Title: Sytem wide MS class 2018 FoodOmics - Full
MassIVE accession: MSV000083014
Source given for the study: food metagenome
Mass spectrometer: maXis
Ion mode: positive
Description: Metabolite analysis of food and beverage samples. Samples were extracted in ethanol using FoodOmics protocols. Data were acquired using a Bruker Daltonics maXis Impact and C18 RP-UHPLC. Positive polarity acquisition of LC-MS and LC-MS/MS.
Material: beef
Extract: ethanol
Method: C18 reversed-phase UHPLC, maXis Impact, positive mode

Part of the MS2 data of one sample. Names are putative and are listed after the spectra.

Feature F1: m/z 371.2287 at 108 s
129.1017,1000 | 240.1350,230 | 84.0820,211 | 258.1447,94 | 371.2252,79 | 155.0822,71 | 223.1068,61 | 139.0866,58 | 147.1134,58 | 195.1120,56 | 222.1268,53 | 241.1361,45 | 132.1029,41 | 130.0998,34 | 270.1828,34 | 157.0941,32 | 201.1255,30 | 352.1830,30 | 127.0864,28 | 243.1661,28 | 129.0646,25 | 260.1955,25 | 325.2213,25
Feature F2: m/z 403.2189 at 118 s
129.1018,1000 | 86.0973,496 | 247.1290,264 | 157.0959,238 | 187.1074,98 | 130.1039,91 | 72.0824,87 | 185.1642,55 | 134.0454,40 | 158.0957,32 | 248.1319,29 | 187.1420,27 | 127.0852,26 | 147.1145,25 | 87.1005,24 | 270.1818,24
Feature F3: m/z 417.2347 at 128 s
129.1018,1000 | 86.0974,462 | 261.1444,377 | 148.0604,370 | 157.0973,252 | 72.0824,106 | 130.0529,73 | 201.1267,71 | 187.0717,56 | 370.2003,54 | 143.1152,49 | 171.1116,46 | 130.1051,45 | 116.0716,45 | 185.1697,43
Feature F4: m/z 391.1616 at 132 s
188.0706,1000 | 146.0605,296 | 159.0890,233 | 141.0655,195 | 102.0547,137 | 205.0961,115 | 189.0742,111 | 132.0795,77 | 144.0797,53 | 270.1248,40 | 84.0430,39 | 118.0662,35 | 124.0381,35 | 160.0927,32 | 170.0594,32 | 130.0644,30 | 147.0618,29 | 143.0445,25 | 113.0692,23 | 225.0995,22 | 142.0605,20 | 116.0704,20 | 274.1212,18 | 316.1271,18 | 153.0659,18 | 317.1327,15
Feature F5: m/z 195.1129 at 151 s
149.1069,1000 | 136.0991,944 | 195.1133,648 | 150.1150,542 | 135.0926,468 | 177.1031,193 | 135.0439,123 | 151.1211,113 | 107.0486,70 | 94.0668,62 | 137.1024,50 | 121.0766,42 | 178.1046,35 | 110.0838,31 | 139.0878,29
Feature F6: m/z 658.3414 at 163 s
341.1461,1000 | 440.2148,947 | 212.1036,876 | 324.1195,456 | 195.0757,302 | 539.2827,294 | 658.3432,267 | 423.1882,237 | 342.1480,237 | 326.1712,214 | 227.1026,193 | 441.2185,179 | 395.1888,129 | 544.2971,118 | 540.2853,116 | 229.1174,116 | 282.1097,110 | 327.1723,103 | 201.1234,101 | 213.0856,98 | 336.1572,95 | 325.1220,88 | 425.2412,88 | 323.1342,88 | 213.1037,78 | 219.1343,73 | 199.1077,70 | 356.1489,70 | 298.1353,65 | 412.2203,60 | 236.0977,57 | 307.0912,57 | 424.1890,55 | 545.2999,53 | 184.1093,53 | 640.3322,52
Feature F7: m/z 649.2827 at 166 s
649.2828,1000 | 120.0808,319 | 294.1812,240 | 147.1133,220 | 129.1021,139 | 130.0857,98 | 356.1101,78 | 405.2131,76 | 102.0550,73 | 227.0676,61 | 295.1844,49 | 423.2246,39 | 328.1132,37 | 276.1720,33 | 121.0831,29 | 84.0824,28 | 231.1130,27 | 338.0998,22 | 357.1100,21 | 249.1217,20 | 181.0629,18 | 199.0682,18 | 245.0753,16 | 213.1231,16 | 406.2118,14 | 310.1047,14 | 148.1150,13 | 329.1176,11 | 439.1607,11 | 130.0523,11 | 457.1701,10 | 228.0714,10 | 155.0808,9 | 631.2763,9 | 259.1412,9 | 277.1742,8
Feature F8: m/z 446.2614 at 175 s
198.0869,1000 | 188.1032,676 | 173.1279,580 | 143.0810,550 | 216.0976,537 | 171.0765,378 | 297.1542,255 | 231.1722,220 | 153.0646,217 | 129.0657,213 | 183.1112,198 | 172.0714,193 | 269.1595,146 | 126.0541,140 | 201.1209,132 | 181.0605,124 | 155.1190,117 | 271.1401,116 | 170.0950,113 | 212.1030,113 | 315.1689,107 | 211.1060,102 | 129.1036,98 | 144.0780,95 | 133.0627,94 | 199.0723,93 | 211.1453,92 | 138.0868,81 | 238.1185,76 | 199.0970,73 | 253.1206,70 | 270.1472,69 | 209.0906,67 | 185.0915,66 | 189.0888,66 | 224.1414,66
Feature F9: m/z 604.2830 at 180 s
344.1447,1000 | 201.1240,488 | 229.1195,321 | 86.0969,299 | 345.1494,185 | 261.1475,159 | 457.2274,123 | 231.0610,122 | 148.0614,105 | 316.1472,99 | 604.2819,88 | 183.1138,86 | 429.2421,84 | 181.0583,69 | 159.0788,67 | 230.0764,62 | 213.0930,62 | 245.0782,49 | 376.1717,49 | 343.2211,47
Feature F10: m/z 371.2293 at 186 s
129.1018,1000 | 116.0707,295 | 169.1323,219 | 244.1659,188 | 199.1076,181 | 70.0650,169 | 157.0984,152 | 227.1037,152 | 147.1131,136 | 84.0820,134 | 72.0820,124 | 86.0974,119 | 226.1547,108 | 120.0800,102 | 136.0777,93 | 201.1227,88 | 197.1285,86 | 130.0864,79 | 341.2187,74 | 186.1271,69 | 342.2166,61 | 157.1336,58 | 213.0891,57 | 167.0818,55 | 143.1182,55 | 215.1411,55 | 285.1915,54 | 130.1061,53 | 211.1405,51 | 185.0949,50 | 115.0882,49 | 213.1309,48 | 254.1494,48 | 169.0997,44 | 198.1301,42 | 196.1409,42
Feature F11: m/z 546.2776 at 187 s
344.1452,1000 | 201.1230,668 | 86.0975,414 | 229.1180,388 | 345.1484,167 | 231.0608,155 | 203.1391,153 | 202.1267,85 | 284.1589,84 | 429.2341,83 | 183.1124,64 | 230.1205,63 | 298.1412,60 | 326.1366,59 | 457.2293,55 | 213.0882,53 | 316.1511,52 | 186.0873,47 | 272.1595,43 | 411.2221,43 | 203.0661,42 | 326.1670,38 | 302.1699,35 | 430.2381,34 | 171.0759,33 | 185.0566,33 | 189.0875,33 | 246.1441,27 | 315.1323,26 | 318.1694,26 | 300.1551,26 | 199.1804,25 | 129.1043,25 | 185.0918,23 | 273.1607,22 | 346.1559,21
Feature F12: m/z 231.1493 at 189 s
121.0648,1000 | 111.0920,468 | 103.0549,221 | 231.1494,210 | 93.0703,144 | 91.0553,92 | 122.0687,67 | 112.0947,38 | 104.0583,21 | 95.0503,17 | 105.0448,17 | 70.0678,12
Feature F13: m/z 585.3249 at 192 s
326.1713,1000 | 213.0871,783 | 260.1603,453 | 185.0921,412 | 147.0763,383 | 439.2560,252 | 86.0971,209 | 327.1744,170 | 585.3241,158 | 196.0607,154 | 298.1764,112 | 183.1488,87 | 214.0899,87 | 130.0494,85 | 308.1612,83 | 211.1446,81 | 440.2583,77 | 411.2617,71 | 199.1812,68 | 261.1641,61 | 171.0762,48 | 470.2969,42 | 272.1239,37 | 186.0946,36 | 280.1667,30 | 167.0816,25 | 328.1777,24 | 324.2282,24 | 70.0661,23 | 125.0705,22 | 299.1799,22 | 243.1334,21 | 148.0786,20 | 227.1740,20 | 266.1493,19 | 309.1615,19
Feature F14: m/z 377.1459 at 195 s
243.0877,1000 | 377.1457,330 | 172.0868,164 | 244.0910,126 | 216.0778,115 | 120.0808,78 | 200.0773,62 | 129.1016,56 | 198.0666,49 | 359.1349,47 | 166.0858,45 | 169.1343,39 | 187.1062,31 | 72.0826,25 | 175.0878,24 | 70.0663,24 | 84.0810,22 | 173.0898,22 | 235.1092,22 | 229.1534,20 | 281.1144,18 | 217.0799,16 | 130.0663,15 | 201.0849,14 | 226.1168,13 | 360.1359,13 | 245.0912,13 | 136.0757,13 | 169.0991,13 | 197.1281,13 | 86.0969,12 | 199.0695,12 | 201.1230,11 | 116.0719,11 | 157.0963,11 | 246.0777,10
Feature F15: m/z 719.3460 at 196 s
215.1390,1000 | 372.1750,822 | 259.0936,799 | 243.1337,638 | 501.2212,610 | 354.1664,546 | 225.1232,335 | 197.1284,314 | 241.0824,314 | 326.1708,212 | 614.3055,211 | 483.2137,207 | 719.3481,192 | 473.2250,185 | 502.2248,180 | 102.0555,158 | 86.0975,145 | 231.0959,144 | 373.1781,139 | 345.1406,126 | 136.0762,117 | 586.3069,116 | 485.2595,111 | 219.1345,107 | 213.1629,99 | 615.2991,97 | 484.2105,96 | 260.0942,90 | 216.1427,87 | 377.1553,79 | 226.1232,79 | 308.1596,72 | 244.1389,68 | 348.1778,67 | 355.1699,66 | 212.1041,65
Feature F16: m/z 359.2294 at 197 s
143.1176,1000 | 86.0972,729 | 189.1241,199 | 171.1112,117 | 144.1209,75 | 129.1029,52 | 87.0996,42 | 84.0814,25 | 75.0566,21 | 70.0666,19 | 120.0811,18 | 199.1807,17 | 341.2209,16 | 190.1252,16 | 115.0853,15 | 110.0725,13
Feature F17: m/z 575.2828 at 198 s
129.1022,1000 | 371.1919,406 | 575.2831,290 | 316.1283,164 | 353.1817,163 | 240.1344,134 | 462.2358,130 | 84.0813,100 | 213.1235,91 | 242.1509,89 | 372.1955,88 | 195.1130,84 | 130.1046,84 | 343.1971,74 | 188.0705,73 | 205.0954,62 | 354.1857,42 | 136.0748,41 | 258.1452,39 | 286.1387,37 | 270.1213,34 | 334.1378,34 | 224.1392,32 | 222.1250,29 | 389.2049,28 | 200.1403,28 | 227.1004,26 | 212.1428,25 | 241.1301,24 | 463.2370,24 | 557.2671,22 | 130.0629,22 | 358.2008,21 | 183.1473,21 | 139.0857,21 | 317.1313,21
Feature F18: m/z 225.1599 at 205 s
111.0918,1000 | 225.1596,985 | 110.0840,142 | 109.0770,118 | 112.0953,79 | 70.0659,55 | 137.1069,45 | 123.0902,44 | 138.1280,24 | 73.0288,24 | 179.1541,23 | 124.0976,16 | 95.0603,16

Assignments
F1 (371.2287): Ion formula C17H31N4O5+; adduct and structure open.
Annotated peaks: 129.1017: C6H13N2O+ | 132.1029: C6H14NO2+ | 139.0866: C7H11N2O+ | 147.1134: C6H15N2O2+ | 155.0822: C7H11N2O2+ | 240.1350: C11H18N3O3+ | 258.1447: C11H20N3O4+ | 371.2252: C17H31N4O5+ precursor
Candidates, with the chance of each: Glu-Lys-Leu, CC(C)CC(NC(=O)C(CCCCN)NC(=O)C(N)CCC(=O)O)C(=O)O as [M+H-H2O]+ 6% | CC(C)CC(NC(=O)C(CCCCN)NC(=O)C1CCC(=O)N1)C(=O)O as [M+H]+ (in silico) 4% | Glu-Lys-Ile, CCC(C)C(NC(=O)C(CCCCN)NC(=O)C(N)CCC(=O)O)C(=O)O as [M+H-H2O]+ 4% | something else 86%
F2 (403.2189): C17H31N4O7+; most likely C17H30N4O7 as [M+H]+. No structure assigned. Likely class: Polypeptides. (p = 1.00).
Annotated peaks: 86.0973: C5H12N+ | 129.1018: C6H13N2O+ | 134.0454: C4H8NO4+ | 185.1642: C10H21N2O+ | 187.1074: C8H15N2O3+ | 247.1290: C10H19N2O5+
Candidates for C17H30N4O7 [M+H]+, with the chance of each: CC(C)CC(NC(=O)C(NC(=O)CN)C(C)C)C(=O)NC(CC(=O)O)C(=O)O (in silico) 18% | CCC(C)C(NC(=O)C(NC(=O)CN)C(C)C)C(=O)NC(CC(=O)O)C(=O)O (in silico) 3% | something else 79%
F3 (417.2347): C18H33N4O7+; most likely C18H32N4O7 as [M+H]+. No structure assigned. Likely class: Polypeptides.
Annotated peaks: 86.0974: C5H12N+ | 116.0716: C5H10NO2+ | 129.1018: C6H13N2O+ | 148.0604: C5H10NO4+ | 157.0973: C7H13N2O2+ | 187.0717: C7H11N2O4+ | 261.1444: C11H21N2O5+
Candidates for C18H32N4O7 [M+H]+, with the chance of each: CC(C)CC(NC(=O)C(NC(=O)CN)C(C)C)C(=O)NC(CCC(=O)O)C(=O)O (in silico) 8% | CCC(C)C(NC(=O)C(NC(=O)CN)C(C)C)C(=O)NC(CCC(=O)O)C(=O)O (in silico) 4% | something else 88%
F4 (391.1616): C18H23N4O6+; most likely C18H22N4O6 as [M+H]+. No structure assigned. Likely class: Carboxylic acids and derivatives.
Annotated peaks: 102.0547: C4H8NO2+ | 141.0655: C6H9N2O2+ | 146.0605: C9H8NO+ | 188.0706: C11H10NO2+
Candidates for C18H22N4O6 [M+H]+, with the chance of each: NCC(=O)NC(CCC(=O)O)C(=O)NC(Cc1c[nH]c2ccccc12)C(=O)O 30% | NC(CCC(=O)O)C(=O)NCC(=O)NC(Cc1c[nH]c2ccccc12)C(=O)O 5% | something else 65%
F5 (195.1129): C10H15N2O2+; most likely C10H14N2O2 as [M+H]+. No structure assigned. Likely class: Diazines. (p = 0.99).
Annotated peaks: 107.0486: C7H7O+ | 121.0766: C7H9N2+ | 135.0439: C8H7O2+ | 135.0926: C8H11N2+ | 136.0991: C8H12N2+• | 149.1069: C9H13N2+ | 150.1150: C9H14N2+• | 177.1031: C10H13N2O+ | 195.1133: C10H15N2O2+ precursor
F6 (658.3414): C28H48N7O11+; most likely C28H47N7O11 as [M+H]+. No structure assigned. Likely class: Carboxylic acids and derivatives.
Annotated peaks: 199.1077: C9H15N2O3+ | 201.1234: C9H17N2O3+ | 212.1036: C9H14N3O3+ | 219.1343: C9H19N2O4+ | 227.1026: C10H15N2O4+ | 229.1174: C8H15N5O3+• | 326.1712: C15H24N3O5+ | 356.1489: C20H22NO5+ | 395.1888: C13H27N6O8+ | 425.2412: C20H33N4O6+ | 539.2827: C24H39N6O8+ | 544.2971: C24H42N5O9+ | 640.3322: C28H46N7O10+ | 658.3432: C28H48N7O11+ precursor
Candidates for C28H47N7O11 [M+H]+, with the chance of each: CC(C)C(NC(=O)C(CCC(=O)O)NC(=O)C1CCCN1C(=O)C(N)CC(N)=O)C(=O)NC(C(=O)NC(C(=O)O)C(C)O)C(C)C (in silico) 19% | something else 81%
F7 (649.2827): C29H41N6O11+; most likely C29H40N6O11 as [M+H]+. No structure assigned.
Annotated peaks: 102.0550: C4H8NO2+ | 120.0808: C8H10N+ | 129.1021: C6H13N2O+ | 130.0857: C6H12NO2+ | 147.1133: C6H15N2O2+ | 213.1231: C10H17N2O3+ | 231.1130: C13H15N2O2+ | 276.1720: C15H22N3O2+ | 294.1812: C15H24N3O3+ | 310.1047: C13H16N3O6+ | 338.0998: C14H16N3O7+ | 356.1101: C14H18N3O8+ | 357.1100: C18H17N2O6+ | 649.2828: C29H41N6O11+ precursor
Candidates for C29H40N6O11 [M+H]+, with the chance of each: NCCCCC(NC(=O)C(Cc1ccccc1)NC(=O)C(CCC(=O)O)NC(=O)C(CC(=O)O)NC(=O)C1CCC(=O)N1)C(=O)O (in silico) 22% | something else 78%
F8 (446.2614): C19H36N5O7+; most likely C19H35N5O7 as [M+H]+. No structure assigned. (p = 0.94).
Annotated peaks: 126.0541: C4H6N4O+• | 129.0657: C5H9N2O2+ | 138.0868: C3H12N3O3+ | 143.0810: C6H11N2O2+ | 153.0646: C5H7N5O+• | 155.1190: C8H15N2O+ | 171.0765: C7H11N2O3+ | 172.0714: C6H10N3O3+ | 173.1279: C8H17N2O2+ | 181.0605: C8H9N2O3+ | 183.1112: C7H13N5O+• | 185.0915: C8H13N2O3+ | 188.1032: C7H14N3O3+ | 198.0869: C8H12N3O3+ | 199.0723: C8H11N2O4+ | 199.0970: C10H15O4+ | 211.1453: C11H19N2O2+ | 212.1030: C9H14N3O3+ | 216.0976: C8H14N3O4+ | 238.1185: C11H16N3O3+ | 269.1595: C11H25O7+ | 271.1401: C11H19N4O4+
Candidates for C19H35N5O7 [M+H]+, with the chance of each: CC(C)CC(NC(=O)C(NC(=O)C(NC(=O)C(N)CC(N)=O)C(C)O)C(C)C)C(=O)O (in silico) 9% | CCC(C)C(NC(=O)C(NC(=O)C(NC(=O)C(N)CC(N)=O)C(C)O)C(C)C)C(=O)O (in silico) 5% | something else 86%
F9 (604.2830): C25H42N5O12+; most likely C25H41N5O12 as [M+H]+. No structure assigned.
Annotated peaks: 86.0969: C5H12N+ | 183.1138: C9H15N2O2+ | 201.1240: C9H17N2O3+ | 229.1195: C10H17N2O4+ | 231.0610: C8H11N2O6+ | 245.0782: C9H13N2O6+ | 261.1475: C14H19N3O2+• | 316.1472: C8H22N5O8+ | 344.1447: C14H22N3O7+ | 376.1717: C15H26N3O8+ | 604.2819: C25H42N5O12+ precursor
Candidates for C25H41N5O12 [M+H]+, with the chance of each: CCC(C)C(N)C(=O)NC(CC(=O)O)C(=O)NC(CC(=O)O)C(=O)NC(C(=O)NC(CCC(=O)O)C(=O)O)C(C)CC (in silico) 7% | CCC(C)C(NC(=O)C(CC(=O)O)NC(=O)C(CC(=O)O)NC(=O)C(N)CC(C)C)C(=O)NC(CCC(=O)O)C(=O)O (in silico) 5% | something else 88%
F10 (371.2293): C17H31N4O5+; most likely C17H30N4O5 as [M+H]+. No structure assigned.
Annotated peaks: 70.0650: C4H8N+ | 86.0974: C5H12N+ | 116.0707: C5H10NO2+ | 120.0800: C8H10N+ | 129.1018: C6H13N2O+ | 130.0864: C6H12NO2+ | 143.1182: C7H15N2O+ | 147.1131: C6H15N2O2+ | 157.1336: C8H17N2O+ | 167.0818: C8H11N2O2+ | 186.1271: C13H16N+ | 197.1285: C10H17N2O2+ | 199.1076: C9H15N2O3+ | 211.1405: C6H19N4O4+ | 226.1547: C11H20N3O2+ | 227.1037: C10H15N2O4+ | 244.1659: C11H22N3O3+ | 254.1494: C12H20N3O3+ | 285.1915: C13H25N4O3+ | 341.2187: C16H29N4O4+
F11 (546.2776): C23H40N5O10+; most likely C23H39N5O10 as [M+H]+. No structure assigned. Likely class: Polypeptides. (p = 0.99).
Annotated peaks: 86.0975: C5H12N+ | 183.1124: C9H15N2O2+ | 186.0873: C7H12N3O3+ | 201.1230: C9H17N2O3+ | 203.0661: C7H11N2O5+ | 203.1391: C9H19N2O3+ | 213.0882: C9H13N2O4+ | 229.1180: C10H17N2O4+ | 231.0608: C8H11N2O6+ | 298.1412: C13H20N3O5+ | 316.1511: C13H22N3O6+ | 344.1452: C14H22N3O7+ | 411.2221: C18H35O10+ | 429.2341: C19H33N4O7+ | 457.2293: C20H33N4O8+
F12 (231.1493): Ion formula C14H19N2O+; adduct and structure open.
Annotated peaks: 91.0553: C7H7+ | 93.0703: C7H9+ | 103.0549: C8H7+ | 111.0920: C6H11N2+ | 121.0648: C8H9O+ | 231.1494: C14H19N2O+ precursor
F13 (585.3249): C26H45N6O9+; most likely C26H44N6O9 as [M+H]+. No structure assigned. Likely class: Polypeptides. (p = 1.00).
Annotated peaks: 86.0971: C5H12N+ | 130.0494: C5H8NO3+ | 147.0763: C5H11N2O3+ | 171.0762: C7H11N2O3+ | 183.1488: C10H19N2O+ | 185.0921: C8H13N2O3+ | 196.0607: C9H10NO4+ | 199.1812: C11H23N2O+ | 211.1446: C11H19N2O2+ | 213.0871: C9H13N2O4+ | 260.1603: C11H22N3O4+ | 298.1764: C14H24N3O4+ | 308.1612: C15H22N3O4+ | 326.1713: C15H24N3O5+ | 411.2617: C20H35N4O5+ | 439.2560: C21H35N4O6+ | 470.2969: C22H40N5O6+ | 585.3241: C26H45N6O9+ precursor
F14 (377.1459): [M+H]+ of C17H20N4O6: Riboflavin, Cc1cc2nc3c(=O)[nH]c(=O)nc-3n(CC(O)C(O)C(O)CO)c2cc1C. Likely class: Pteridines and derivatives. (p = 0.92).
Annotated peaks: 120.0808: C8H10N+ | 129.1016: C6H13N2O+ | 166.0858: C9H12NO2+ | 172.0868: C10H10N3+ | 198.0666: C11H8N3O+ | 216.0778: C11H10N3O2+ | 359.1349: C17H19N4O5+ | 377.1457: C17H21N4O6+ precursor
Candidates for C17H20N4O6 [M+H]+, with the chance of each: Riboflavin, Cc1cc2nc3c(=O)[nH]c(=O)nc-3n(CC(O)C(O)C(O)CO)c2cc1C 92% | something else 8%
F15 (719.3460): C30H51N6O14+; most likely C30H50N6O14 as [M+H]+. No structure assigned. Likely class: Polypeptides. (p = 0.94).
Annotated peaks: 86.0975: C5H12N+ | 102.0555: C4H8NO2+ | 136.0762: C8H10NO+ | 197.1284: C10H17N2O2+ | 212.1041: C9H14N3O3+ | 215.1390: C10H19N2O3+ | 219.1345: C9H19N2O4+ | 225.1232: C11H17N2O3+ | 226.1232: C15H16NO+ | 231.0959: C7H13N5O4+• | 241.0824: C10H13N2O5+ | 243.1337: C11H19N2O4+ | 326.1708: C15H24N3O5+ | 348.1778: C14H26N3O7+ | 354.1664: C16H24N3O6+ | 483.2137: C14H35N4O14+ | 484.2105: C13H34N5O14+ | 614.3055: C27H44N5O11+ | 615.2991: C26H43N6O11+ | 719.3481: C30H51N6O14+ precursor
F16 (359.2294): C16H31N4O5+; most likely C16H30N4O5 as [M+H]+. No structure assigned. Likely class: Polypeptides. (p = 0.97).
Annotated peaks: 86.0972: C5H12N+ | 129.1029: C6H13N2O+ | 143.1176: C7H15N2O+ | 189.1241: C8H17N2O3+
F17 (575.2828): C27H39N6O8+; most likely C27H38N6O8 as [M+H]+. No structure assigned. (p = 0.96).
Annotated peaks: 84.0813: C5H10N+ | 129.1022: C6H13N2O+ | 188.0705: C11H10NO2+ | 195.1130: C10H15N2O2+ | 213.1235: C10H17N2O3+ | 240.1344: C11H18N3O3+ | 242.1509: C11H20N3O3+ | 343.1971: C15H27N4O5+ | 353.1817: C16H25N4O5+ | 371.1919: C16H27N4O6+ | 462.2358: C22H32N5O6+ | 575.2831: C27H39N6O8+ precursor
F18 (225.1599): Ion formula C12H21N2O2+; adduct and structure open.
Annotated peaks: 70.0659: C4H8N+ | 109.0770: C6H9N2+ | 111.0918: C6H11N2+ | 137.1069: C8H13N2+ | 225.1596: C12H21N2O2+ precursor
